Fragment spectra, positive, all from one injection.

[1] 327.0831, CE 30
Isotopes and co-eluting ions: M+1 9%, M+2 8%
327.081: I = 20 C13H15N2O8+ precursor, 284.077: I = 17 C12H14NO7+ (HNCO lost), 267.051: I = 21 C12H11O7+ (CH4N2O lost), 266.067: I = 86 C12H12NO6+ (CH3NO2 lost), 248.057: I = 8 C12H10NO5+ (CH5NO3 lost), 224.057: I = 9 C10H10NO5+, 210.039: I = 7 C9H8NO5+, 205.050: I = 39 C11H9O4+, 188.035: I = 29 C10H6NO3+, 137.024: I = 100 C7H5O3+, 126.055: I = 9 C6H8NO2+, 99.044: I = 16 C5H7O2+, 98.984: I = 10, 82.066: I = 32 C5H8N+
Interpretation: The ion is best explained as C13H15N2O8+. It comes off at 311 s.

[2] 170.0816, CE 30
125.108: I = 6, 109.029: I = 100 C6H5O2+ (C2H7NO lost), 92.049: I = 8 C6H6N+ (C2H6O3 lost), 72.044: I = 6 C3H6NO+ (C5H6O2 lost)
Interpretation: The ion is C8H12NO3+. Confidence 1.00. It comes off at 325 s.

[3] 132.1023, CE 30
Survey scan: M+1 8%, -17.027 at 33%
115.076: I = 100 C6H11O2+ (NH3 lost), 100.076: I = 4 C5H10NO+ (CH4O lost), 83.049: I = 5 C5H7O+ (CH7NO lost), 73.065: I = 37 C4H9O+ (C2H5NO lost), 56.050: I = 4 C3H6N+ (C3H8O2 lost), 55.055: I = 45 C4H7+ (C2H7NO2 lost)
Interpretation: The ion is C6H14NO2+. Confidence 1.00. It comes off at 316 s.

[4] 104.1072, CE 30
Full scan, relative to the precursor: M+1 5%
104.107: I = 100 C5H14NO+ precursor, 60.081: I = 27 C3H10N+ protonated trimethylamine, 58.065: I = 2 C3H8N+ dimethyliminium
Interpretation: C5H14NO, seen as [M]+; assigned to Choline, C[N+](C)(C)CCO. Confidence 0.93. It comes off at 321 s.
Structure candidates for C5H14NO [M]+, most likely first: Choline, C[N+](C)(C)CCO (0.93) | other (0.07)

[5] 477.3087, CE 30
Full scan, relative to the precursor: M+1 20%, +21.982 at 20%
346.213: I = 14 C19H28N3O3+, 247.145: I = 75 C14H19N2O2+, 231.171: I = 60 C11H23N2O3+, 219.150: I = 81 C13H19N2O+, 120.081: I = 81 C8H10N+, 72.081: I = 100 C4H10N+
Interpretation: C25H41N4O5+; most likely C25H40N4O5 as [M+H]+. No structure assigned. Confidence 1.00. It comes off at 327 s.
Structure candidates for C25H40N4O5 [M+H]+, most likely first: CC(C)CC(NC(=O)C(NC(=O)C(NC(=O)C(N)Cc1ccccc1)C(C)C)C(C)C)C(=O)O (in silico) (0.11) | CCC(C)C(NC(=O)C(NC(=O)C(NC(=O)C(N)Cc1ccccc1)C(C)C)C(C)C)C(=O)O (in silico) (0.03) | other (0.86)

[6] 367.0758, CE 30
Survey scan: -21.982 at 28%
367.076: I = 100 C13H16N2NaO9+ precursor, 349.065: I = 6 C13H14N2NaO8+ (H2O lost), 306.057: I = 5, 288.049: I = 13 C12H11NNaO6+ (CH5NO3 lost), 199.021: I = 4 C6H8NaO6+, 193.058: I = 31 C7H10N2NaO3+, 191.044: I = 19 C7H8N2NaO3+, 149.045: I = 7 C5H9O5+, 51.909: I = 3
Interpretation: Ion formula probably C13H16N2NaO9+. Confidence 0.68. It comes off at 314 s.

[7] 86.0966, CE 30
86.097: I = 100 C5H12N+ precursor, 69.070: I = 8 C5H9+ (NH3 lost), 58.065: I = 1 C3H8N+ (C2H4 lost)
Interpretation: The ion is C5H12N+. May be an in-source fragment. Confidence 1.00. It comes off at 320 s.

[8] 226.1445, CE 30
226.144: I = 100 C12H20NO3+ precursor, 208.134: I = 2 C12H18NO2+ (H2O lost), 181.170: I = 3, 173.134: I = 4, 165.091: I = 1 C10H13O2+ (C2H7NO lost), 163.149: I = 3, 152.108: I = 4 C9H14NO+ (C3H6O2 lost), 124.112: I = 3 C8H14N+, 107.085: I = 3 C8H11+, 98.097: I = 5 C6H12N+, 96.081: I = 6 C6H10N+, 95.085: I = 4 C7H11+, 93.070: I = 1 C7H9+, 81.070: I = 5 C6H9+
Interpretation: The ion is C12H20NO3+. Confidence 0.99. It comes off at 327 s.

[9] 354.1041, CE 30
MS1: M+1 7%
354.102: I = 7 C12H20NO11+ precursor, 337.078: I = 22 C12H17O11+ (NH3 lost), 301.056: I = 8 C12H13O9+ (2 H2O + NH3 lost), 283.046: I = 14 C12H11O8+ (H9NO3 lost), 163.061: I = 19 C6H11O5+, 145.050: I = 89 C6H9O4+, 127.039: I = 77 C6H7O3+, 115.040: I = 6 C5H7O3+, 109.028: I = 5 C6H5O2+, 99.044: I = 7 C5H7O2+, 97.029: I = 93 C5H5O2+, 85.029: I = 100 C4H5O2+, 73.029: I = 5 C3H5O2+, 69.034: I = 5 C4H5O+
Interpretation: The ion is C12H20NO11+. Confidence 0.97. It comes off at 318 s.

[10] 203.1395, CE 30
203.140: I = 100 C9H19N2O3+ precursor, 197.947: I = 9, 143.107: I = 4 C8H15O2+ (CH4N2O lost), 142.123: I = 35 C8H16NO+ (CH3NO2 lost), 125.096: I = 14 C8H13O+ (CH6N2O2 lost), 124.113: I = 4 C8H14N+ (CH5NO3 lost), 114.128: I = 27 C7H16N+ (C2H3NO3 lost), 107.086: I = 6 C8H11+ (CH8N2O3 lost), 99.081: I = 13 C6H11O+, 89.035: I = 20 C2H5N2O2+, 87.056: I = 15 C3H7N2O+, 85.040: I = 13 C3H5N2O+, 71.086: I = 15 C5H11+, 61.040: I = 32
Interpretation: The ion is C9H19N2O3+. Confidence 1.00. It comes off at 319 s.

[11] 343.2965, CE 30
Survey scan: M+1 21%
240.233: I = 100 C15H30NO+
Interpretation: The ion is C19H39N2O3+. Confidence 1.00. It comes off at 309 s.

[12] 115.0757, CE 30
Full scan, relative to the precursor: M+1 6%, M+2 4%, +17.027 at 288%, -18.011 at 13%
115.076: I = 30 C6H11O2+ precursor, 83.049: I = 5 C5H7O+ (CH4O lost), 73.065: I = 84 C4H9O+ (C2H2O lost), 72.081: I = 14, 55.055: I = 100 C4H7+ (C2H4O2 lost)
Interpretation: The ion is C6H11O2+. Confidence 1.00. It comes off at 313 s.

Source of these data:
Organism: Homo sapiens
Acquired on: Thermo Q Exactive Plus Orbitrap
Method: HILIC, positive mode
Material: jejunum lumen supernatant
Time: time point 1
This injection: factor: Time point 1
Data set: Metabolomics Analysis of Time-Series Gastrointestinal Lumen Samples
